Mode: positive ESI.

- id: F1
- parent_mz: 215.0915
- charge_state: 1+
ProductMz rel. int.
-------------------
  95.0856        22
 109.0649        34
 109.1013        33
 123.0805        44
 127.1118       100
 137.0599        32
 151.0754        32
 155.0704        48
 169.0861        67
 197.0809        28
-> Likely formula C10H14O5 ([M+H]+, ion C10H15O5+). It comes off at 517 s.
Peaks:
  197.0809: C10H13O4+
  169.0861: C9H13O3+
  155.0704: C8H11O3+
  151.0754: C9H11O2+
  137.0599: C8H9O2+
  127.1118: C8H15O+
  123.0805: C8H11O+
  109.1013: C8H13+
  109.0649: C7H9O+
  95.0856: C7H11+

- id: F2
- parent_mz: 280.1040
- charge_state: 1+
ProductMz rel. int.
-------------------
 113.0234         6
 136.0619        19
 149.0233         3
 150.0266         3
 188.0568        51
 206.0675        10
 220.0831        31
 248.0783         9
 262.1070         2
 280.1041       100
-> Likely formula C11H13N5O4 ([M+H]+, ion C11H14N5O4+). Likely class: Carboxylic acids and derivatives. It comes off at 518 s.
Peaks:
  280.1041: C11H14N5O4+ precursor
  248.0783: C10H10N5O3+
  220.0831: C9H10N5O2+
  206.0675: C8H8N5O2+
  188.0568: C8H6N5O+
  149.0233: C8H5O3+
  136.0619: C5H6N5+
  113.0234: C5H5O3+
Candidates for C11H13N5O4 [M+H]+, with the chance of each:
  0.17 COC(=O)CC(Nc1ncnc2nc[nH]c12)C(=O)OC (in silico)
  0.83 not listed

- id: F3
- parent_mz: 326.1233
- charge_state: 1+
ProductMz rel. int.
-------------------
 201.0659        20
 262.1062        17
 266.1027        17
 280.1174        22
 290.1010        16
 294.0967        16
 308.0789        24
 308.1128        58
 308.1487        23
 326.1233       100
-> Likely formula C15H19NO7 ([M+H]+, ion C15H20NO7+). It comes off at 517 s.
Peaks:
  326.1233: C15H20NO7+ precursor
  308.1128: C15H18NO6+
  294.0967: C14H16NO6+
  280.1174: C14H18NO5+
  266.1027: C13H16NO5+
Candidates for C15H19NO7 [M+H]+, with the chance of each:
  0.10 O=C(O)CCCC(NC(Cc1ccc(O)cc1)C(=O)O)C(=O)O
  0.90 not listed

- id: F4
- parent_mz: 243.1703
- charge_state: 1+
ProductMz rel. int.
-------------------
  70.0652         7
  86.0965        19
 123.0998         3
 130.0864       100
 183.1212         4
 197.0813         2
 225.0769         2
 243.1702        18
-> Likely formula C12H22N2O3 ([M+H]+, ion C12H23N2O3+). Likely class: Carboxylic acids and derivatives. It comes off at 517 s.
Peaks:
  243.1702: C12H23N2O3+ precursor
  130.0864: C6H12NO2+
  86.0965: C5H12N+
  70.0652: C4H8N+
Candidates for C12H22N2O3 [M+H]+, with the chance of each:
  0.13 CCC(C)C(N)C(=O)N1CCCC1C(=O)OC (in silico)
  0.87 not listed

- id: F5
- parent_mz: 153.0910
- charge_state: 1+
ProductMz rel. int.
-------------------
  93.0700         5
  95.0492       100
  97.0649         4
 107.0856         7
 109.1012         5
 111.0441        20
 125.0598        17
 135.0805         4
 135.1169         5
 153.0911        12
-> Ion formula C9H13O2+; adduct and structure open. It comes off at 518 s.
Peaks:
  153.0911: C9H13O2+ precursor
  135.0805: C9H11O+
  125.0598: C7H9O2+
  111.0441: C6H7O2+
  109.1012: C8H13+
  107.0856: C8H11+
  97.0649: C6H9O+
  95.0492: C6H7O+
  93.0700: C7H9+
Candidates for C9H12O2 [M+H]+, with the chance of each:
  0.09 4-(5-methyl-2-furanyl)-2-butanone, CC(=O)CCc1ccc(C)o1
  0.06 4-(2'-furyl-5'-methyl)-butan-2-one, CC(=O)CCCc1ccco1
  0.85 not listed

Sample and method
Source given for the study: environmental samples
Study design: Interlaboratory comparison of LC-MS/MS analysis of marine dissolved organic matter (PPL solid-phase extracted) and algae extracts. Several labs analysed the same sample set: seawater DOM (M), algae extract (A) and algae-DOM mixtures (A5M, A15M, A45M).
This injection: extract: PPL solid-phase extraction; material: marine dissolved organic matter, PPL extract; method: laboratory 24
Study: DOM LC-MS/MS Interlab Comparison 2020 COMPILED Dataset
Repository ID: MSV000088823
